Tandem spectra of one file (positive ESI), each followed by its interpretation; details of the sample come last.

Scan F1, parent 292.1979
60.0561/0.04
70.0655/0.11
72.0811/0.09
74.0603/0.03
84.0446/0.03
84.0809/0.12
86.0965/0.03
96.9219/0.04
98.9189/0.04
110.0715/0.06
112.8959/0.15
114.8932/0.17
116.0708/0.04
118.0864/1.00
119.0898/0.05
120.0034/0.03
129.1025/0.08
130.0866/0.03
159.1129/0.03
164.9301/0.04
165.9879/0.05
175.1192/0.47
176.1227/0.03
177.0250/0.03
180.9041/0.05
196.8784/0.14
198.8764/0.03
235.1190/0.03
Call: Ion formula C11H26N5O4+; adduct and structure open. This ion alone may not settle the call. It comes off at 0.2 min.
Annotated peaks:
70.0655 C4H8N+
72.0811 C4H10N+
84.0809 C5H10N+
110.0715 C5H8N3+ (C6H18N2O4 lost)
118.0864 C5H12NO2+ (C6H14N4O2 lost)
129.1025 C6H13N2O+ (C5H13N3O3 lost)
175.1192 C6H15N4O2+ (C5H11NO2 lost)

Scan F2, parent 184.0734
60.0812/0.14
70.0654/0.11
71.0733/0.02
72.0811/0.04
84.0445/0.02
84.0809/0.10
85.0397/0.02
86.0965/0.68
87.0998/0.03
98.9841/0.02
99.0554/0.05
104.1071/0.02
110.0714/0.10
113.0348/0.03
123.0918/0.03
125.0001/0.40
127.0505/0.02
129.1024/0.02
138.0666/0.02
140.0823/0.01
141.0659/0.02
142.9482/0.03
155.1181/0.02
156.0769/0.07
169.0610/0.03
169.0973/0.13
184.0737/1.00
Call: [M]+ of C5H15NO4P. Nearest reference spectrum Phosphocholine, C[N+](C)(C)CCOP(=O)(O)O; the fit is partial, so an isomer is as likely. (Organonitrogen compounds). It comes off at 0.2 min.
Annotated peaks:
60.0812 C3H10N+ (C2H5O4P lost)
86.0965 C5H12N+ (H3PO4 lost)
98.9841 H4O4P+ (C5H11N lost)
104.1071 C5H14NO+ (HPO3 lost)
125.0001 C2H6O4P+ (C3H9N lost)
184.0737 precursor

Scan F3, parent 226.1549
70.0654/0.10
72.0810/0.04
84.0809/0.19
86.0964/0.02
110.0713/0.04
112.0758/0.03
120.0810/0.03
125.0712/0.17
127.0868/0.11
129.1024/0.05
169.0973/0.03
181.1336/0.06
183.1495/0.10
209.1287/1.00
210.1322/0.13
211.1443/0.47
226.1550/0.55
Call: Ion formula C11H20N3O2+; adduct and structure open. It comes off at 0.3 min.
Annotated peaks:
70.0654 C4H8N+ (C7H12N2O2 lost)
72.0810 C4H10N+ (C7H10N2O2 lost)
84.0809 C5H10N+ (C6H10N2O2 lost)
125.0712 C6H9N2O+ (C5H11NO lost)
127.0868 C6H11N2O+ (C5H9NO lost)
129.1024 C6H13N2O+ (C5H7NO lost)
181.1336 C10H17N2O+ (CH3NO lost)
183.1495 C10H19N2O+ (HNCO lost)
209.1287 C11H17N2O2+ (NH3 lost)
226.1550 precursor
Ranked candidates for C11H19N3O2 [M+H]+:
NCCCCC1NC(=O)C2CCCN2C1=O: 0.17
none of these: 0.83

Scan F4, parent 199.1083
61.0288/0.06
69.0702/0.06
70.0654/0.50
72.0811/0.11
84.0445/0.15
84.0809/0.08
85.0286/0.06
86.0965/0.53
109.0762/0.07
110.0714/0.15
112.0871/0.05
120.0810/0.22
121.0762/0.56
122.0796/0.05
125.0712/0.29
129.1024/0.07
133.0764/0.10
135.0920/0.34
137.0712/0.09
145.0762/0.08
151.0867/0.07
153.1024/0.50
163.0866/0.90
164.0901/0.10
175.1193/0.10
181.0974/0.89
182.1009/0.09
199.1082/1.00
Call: Ion C9H15N2O3+, likely [M+H]+ of C9H14N2O3; structure open. Class: Diazines. It comes off at 0.5 min.
Annotated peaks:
61.0288 C2H5O2+ (C7H10N2O lost)
69.0702 C5H9+ (C4H6N2O3 lost)
70.0654 C4H8N+ (C5H7NO3 lost)
72.0811 C4H10N+ (C5H5NO3 lost)
84.0445 C4H6NO+ (C5H9NO2 lost)
84.0809 C5H10N+ (C4H5NO3 lost)
85.0286 C4H5O2+ (C5H10N2O lost)
86.0965 C5H12N+ (C4H3NO3 lost)
109.0762 C6H9N2+ (C3H6O3 lost)
120.0810 C8H10N+ (CH5NO3 lost)
121.0762 C7H9N2+ (C2H6O3 lost)
125.0712 C6H9N2O+ (C3H6O2 lost)
129.1024 C6H13N2O+ (C3H2O2 lost)
133.0764 C8H9N2+ (CH6O3 lost)
135.0920 C8H11N2+ (CH2O2 + H2O lost)
137.0712 C7H9N2O+ (C2H6O2 lost)
145.0762 C9H9N2+ (3 H2O lost)
151.0867 C8H11N2O+ (CH4O2 lost)
153.1024 C8H13N2O+ (CH2O2 lost)
163.0866 C9H11N2O+ (2 H2O lost)
181.0974 C9H13N2O2+ (H2O lost)
199.1082 precursor
Ranked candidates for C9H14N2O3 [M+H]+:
2-Methyl-3-(2',3',4'-trihydroxybutyl)pyrazine, Cc1nccnc1CC(O)C(O)CO: 0.26
4-(6-methylpyrazin-2-yl)butane-1,2,3-triol, Cc1cncc(CC(O)C(O)CO)n1: 0.22
none of these: 0.52

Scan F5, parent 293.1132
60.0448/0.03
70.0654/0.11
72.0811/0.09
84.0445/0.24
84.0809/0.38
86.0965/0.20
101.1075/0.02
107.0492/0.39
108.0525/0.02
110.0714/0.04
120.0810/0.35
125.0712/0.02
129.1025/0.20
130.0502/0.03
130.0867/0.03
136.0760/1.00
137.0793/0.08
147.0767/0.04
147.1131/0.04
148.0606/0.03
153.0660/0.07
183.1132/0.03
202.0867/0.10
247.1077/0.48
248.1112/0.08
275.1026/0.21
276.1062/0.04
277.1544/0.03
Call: Ion formula C14H17N2O5+; adduct and structure open. Class: Carboxylic acids and derivatives. It comes off at 0.6 min.
Annotated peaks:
70.0654 C4H8N+
72.0811 C4H10N+
84.0445 C4H6NO+
84.0809 C5H10N+
86.0965 C5H12N+
107.0492 C7H7O+ (C7H10N2O4 lost)
120.0810 C8H10N+ (C6H7NO5 lost)
129.1025 C6H13N2O+ (C8H4O4 lost)
136.0760 C8H10NO+ (C6H7NO4 lost)
153.0660 C7H9N2O2+ (C7H8O3 lost)
202.0867 C12H12NO2+ (C2H5NO3 lost)
247.1077 C13H15N2O3+ (CH2O2 lost)
275.1026 C14H15N2O4+ (H2O lost)

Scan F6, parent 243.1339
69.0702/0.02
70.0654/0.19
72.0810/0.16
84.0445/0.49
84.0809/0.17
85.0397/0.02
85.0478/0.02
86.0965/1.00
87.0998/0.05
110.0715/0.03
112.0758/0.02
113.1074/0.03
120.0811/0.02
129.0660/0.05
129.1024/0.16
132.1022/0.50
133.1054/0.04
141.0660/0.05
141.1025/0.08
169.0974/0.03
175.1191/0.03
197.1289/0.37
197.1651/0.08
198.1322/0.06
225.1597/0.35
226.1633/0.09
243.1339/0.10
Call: Ion formula C11H19N2O4+; adduct and structure open. Class: Carboxylic acids and derivatives. It comes off at 0.6 min.
Annotated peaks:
70.0654 C4H8N+ (C7H11NO4 lost)
72.0810 C4H10N+ (C7H9NO4 lost)
84.0445 C4H6NO+ (C7H13NO3 lost)
84.0809 C5H10N+ (C6H9NO4 lost)
86.0965 C5H12N+ (C6H7NO4 lost)
129.0660 C5H9N2O2+ (C6H10O2 lost)
129.1024 C6H13N2O+ (C5H6O3 lost)
132.1022 C6H14NO2+ (C5H5NO2 lost)
141.0660 C6H9N2O2+ (C5H10O2 lost)
141.1025 C7H13N2O+ (C4H6O3 lost)
197.1289 C10H17N2O2+ (CH2O2 lost)
243.1339 precursor

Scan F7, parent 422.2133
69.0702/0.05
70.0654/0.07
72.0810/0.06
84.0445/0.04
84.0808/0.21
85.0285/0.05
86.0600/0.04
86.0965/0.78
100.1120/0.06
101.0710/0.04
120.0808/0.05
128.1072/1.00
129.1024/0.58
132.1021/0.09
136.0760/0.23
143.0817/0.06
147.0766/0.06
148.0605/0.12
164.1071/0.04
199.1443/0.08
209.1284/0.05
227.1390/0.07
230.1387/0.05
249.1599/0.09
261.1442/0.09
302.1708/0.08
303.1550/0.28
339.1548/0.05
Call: Ion formula C17H32N3O9+; adduct and structure open. This ion alone may not settle the call. It comes off at 1.0 min.
Annotated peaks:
69.0702 C5H9+
70.0654 C4H8N+
72.0810 C4H10N+
84.0445 C4H6NO+
84.0808 C5H10N+
85.0285 C4H5O2+
86.0965 C5H12N+
100.1120 C6H14N+
101.0710 C4H9N2O+
120.0808 C8H10N+
128.1072 C7H14NO+
129.1024 C6H13N2O+
132.1021 C6H14NO2+
136.0760 C8H10NO+
143.0817 C6H11N2O2+
147.0766 C5H11N2O3+
148.0605 C5H10NO4+
164.1071 C10H14NO+
199.1443 C10H19N2O2+
209.1284 C11H17N2O2+
227.1390 C11H19N2O3+ (C6H13NO6 lost)
230.1387 C11H20NO4+ (C6H12N2O5 lost)
249.1599 C14H21N2O2+ (C3H11NO7 lost)
261.1442 C11H21N2O5+ (C6H11NO4 lost)
302.1708 C13H24N3O5+ (C4H8O4 lost)
303.1550 C13H23N2O6+ (C4H9NO3 lost)
339.1548 C16H23N2O6+ (CH9NO3 lost)

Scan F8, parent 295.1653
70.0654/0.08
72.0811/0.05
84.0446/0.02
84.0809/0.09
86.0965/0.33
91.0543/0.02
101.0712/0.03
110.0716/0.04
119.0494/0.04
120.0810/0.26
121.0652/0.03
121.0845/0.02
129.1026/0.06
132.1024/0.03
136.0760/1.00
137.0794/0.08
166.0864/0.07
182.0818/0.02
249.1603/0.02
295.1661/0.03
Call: H-Tyr-Ile-OH, CCC(C)C(NC(=O)C(N)Cc1ccc(O)cc1)C(=O)O or a close isomer (C15H22N2O4, [M+H]+). Class: Carboxylic acids and derivatives. It comes off at 1.5 min.
Annotated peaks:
70.0654 C4H8N+
72.0811 C4H10N+
84.0809 C5H10N+
86.0965 C5H12N+
119.0494 C8H7O+ (C7H16N2O3 lost)
120.0810 C8H10N+ (C7H13NO4 lost)
129.1026 C6H13N2O+ (C9H10O3 lost)
136.0760 C8H10NO+ (C7H13NO3 lost)
166.0864 C9H12NO2+ (C6H11NO2 lost)
295.1661 precursor
Ranked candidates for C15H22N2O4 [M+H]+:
H-Tyr-Ile-OH, CCC(C)C(NC(=O)C(N)Cc1ccc(O)cc1)C(=O)O: 0.12
H-Tyr-Leu-OH, CC(C)CC(NC(=O)C(N)Cc1ccc(O)cc1)C(=O)O: 0.09
none of these: 0.79

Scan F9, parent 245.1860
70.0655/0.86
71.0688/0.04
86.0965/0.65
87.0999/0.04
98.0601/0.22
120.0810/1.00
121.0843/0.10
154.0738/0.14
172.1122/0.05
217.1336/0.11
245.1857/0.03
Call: Ion C12H25N2O3+, likely [M+H]+ of C12H24N2O3; structure open. Class: Carboxylic acids and derivatives. It comes off at 2.7 min.
Annotated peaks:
70.0655 C4H8N+ (C8H17NO3 lost)
86.0965 C5H12N+ (C7H13NO3 lost)
98.0601 C5H8NO+ (C7H17NO2 lost)
120.0810 C8H10N+ (C4H15NO3 lost)
245.1857 precursor
Ranked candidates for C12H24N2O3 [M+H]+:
Isoleucylisoleucine, CCC(C)C(N)C(=O)NC(C(=O)O)C(C)CC: 0.08
H-Leu-Ile-OH, CCC(C)C(NC(=O)C(N)CC(C)C)C(=O)O: 0.06
Leucylleucine, CC(C)CC(N)C(=O)NC(CC(C)C)C(=O)O: 0.05
H-Ile-Leu-OH, CCC(C)C(N)C(=O)NC(CC(C)C)C(=O)O: 0.04
none of these: 0.77

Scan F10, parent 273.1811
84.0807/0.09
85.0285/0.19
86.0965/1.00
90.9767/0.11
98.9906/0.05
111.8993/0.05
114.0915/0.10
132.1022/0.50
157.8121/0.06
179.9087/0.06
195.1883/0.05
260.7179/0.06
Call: Ion C13H25N2O4+, likely [M+H]+ of C13H24N2O4; structure open. Class: Carboxylic acids and derivatives. It comes off at 3.1 min.
Annotated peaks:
84.0807 C5H10N+ (C8H15NO4 lost)
85.0285 C4H5O2+ (C9H20N2O2 lost)
86.0965 C5H12N+ (C8H13NO4 lost)
114.0915 C6H12NO+ (C7H13NO3 lost)
132.1022 C6H14NO2+ (C7H11NO2 lost)

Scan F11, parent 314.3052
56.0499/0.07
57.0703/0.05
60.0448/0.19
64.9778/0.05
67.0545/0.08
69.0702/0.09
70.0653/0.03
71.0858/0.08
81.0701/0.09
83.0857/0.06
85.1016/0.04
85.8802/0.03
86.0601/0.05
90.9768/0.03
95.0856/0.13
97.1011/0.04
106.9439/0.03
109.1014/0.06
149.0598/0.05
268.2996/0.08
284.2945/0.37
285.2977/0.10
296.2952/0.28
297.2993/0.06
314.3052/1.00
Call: Ion formula C19H40NO2+; adduct and structure open. It comes off at 5.2 min.
Annotated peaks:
56.0499 C3H6N+
57.0703 C4H9+
60.0448 C2H6NO+
67.0545 C5H7+
69.0702 C5H9+
70.0653 C4H8N+
71.0858 C5H11+
81.0701 C6H9+
83.0857 C6H11+
85.1016 C6H13+
86.0601 C4H8NO+
95.0856 C7H11+
97.1011 C7H13+
109.1014 C8H13+
268.2996 C18H38N+ (CH2O2 lost)
284.2945 C18H38NO+ (CH2O lost)
296.2952 C19H38NO+ (H2O lost)
314.3052 precursor
Ranked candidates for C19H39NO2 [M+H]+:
2-amino-1-hydroxynonadecan-3-one, CCCCCCCCCCCCCCCCC(=O)C(N)CO: 0.10
none of these: 0.90

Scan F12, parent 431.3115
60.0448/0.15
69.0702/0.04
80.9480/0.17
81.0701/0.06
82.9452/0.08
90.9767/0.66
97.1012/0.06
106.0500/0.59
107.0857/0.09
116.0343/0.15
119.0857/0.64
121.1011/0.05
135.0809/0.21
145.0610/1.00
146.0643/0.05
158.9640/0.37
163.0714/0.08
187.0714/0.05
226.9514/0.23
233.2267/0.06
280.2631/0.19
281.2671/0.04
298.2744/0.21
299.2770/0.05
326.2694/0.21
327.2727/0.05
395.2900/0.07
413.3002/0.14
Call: Ion C22H43N2O6+, likely [M+H]+ of C22H42N2O6; structure open. Class: Carboxylic acids and derivatives. It comes off at 5.4 min.
Annotated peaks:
60.0448 C2H6NO+
69.0702 C5H9+
81.0701 C6H9+
97.1012 C7H13+
106.0500 C3H8NO3+
107.0857 C8H11+
116.0343 C4H6NO3+
119.0857 C9H11+
121.1011 C9H13+
135.0809 C9H11O+
145.0610 C5H9N2O3+
163.0714 C5H11N2O4+
187.0714 C7H11N2O4+
233.2267 C17H29+ (C5H14N2O6 lost)
280.2631 C18H34NO+ (C4H9NO5 lost)
298.2744 C18H36NO2+ (C4H7NO4 lost)
326.2694 C19H36NO3+ (C3H7NO3 lost)
395.2900 C22H39N2O4+ (2 H2O lost)
413.3002 C22H41N2O5+ (H2O lost)
Ranked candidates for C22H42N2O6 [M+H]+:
N-3-hydroxy-13-methyl-hexadecanoyl glycyl-serine, CC(C)CCCCCCCCCCCC(O)CC(=O)NCC(=O)NC(CO)C(=O)O: 0.28
CCCCCCCCCCCCCCC(O)CC(=O)NCC(=O)NC(CO)C(=O)O (in silico): 0.03
none of these: 0.69

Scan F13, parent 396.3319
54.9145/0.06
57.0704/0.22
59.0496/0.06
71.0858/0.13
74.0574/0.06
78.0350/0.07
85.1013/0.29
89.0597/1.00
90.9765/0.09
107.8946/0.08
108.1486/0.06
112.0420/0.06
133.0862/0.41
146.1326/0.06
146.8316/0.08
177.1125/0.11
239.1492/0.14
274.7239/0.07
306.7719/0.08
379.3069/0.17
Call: Ion C20H46NO6+, likely [M+NH4]+ of C20H42O6; structure open. Class: Organooxygen compounds. It comes off at 5.4 min.
Annotated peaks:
57.0704 C4H9+
59.0496 C3H7O+
71.0858 C5H11+
85.1013 C6H13+
89.0597 C4H9O2+
133.0862 C6H13O3+
177.1125 C8H17O4+
239.1492 C10H23O6+ (C10H23N lost)
379.3069 C20H43O6+ (NH3 lost)
Ranked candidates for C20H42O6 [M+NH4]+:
2-[2-[2-[2-(2-decoxyethoxy)ethoxy]ethoxy]ethoxy]ethanol, CCCCCCCCCCOCCOCCOCCOCCOCCO: 0.52
CCCCC(C)CCCCOCCOCCOCCOCCOCCO: 0.06
CCCCCCC(C)CCOCCOCCOCCOCCOCCO: 0.05
CC(C)CCCCCCCOCCOCCOCCOCCOCCO: 0.04
CCCCCC(C)CCCOCCOCCOCCOCCOCCO: 0.04
none of these: 0.29

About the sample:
Source: Prevotella disiens
Acquired on: Q Exactive
Preparation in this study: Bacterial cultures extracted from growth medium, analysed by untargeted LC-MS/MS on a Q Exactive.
Run details: treatment: no bile acids (control); time: 0 h; material: bacterial culture; strain: G000613345 | Prevotella disiens A022
Dataset: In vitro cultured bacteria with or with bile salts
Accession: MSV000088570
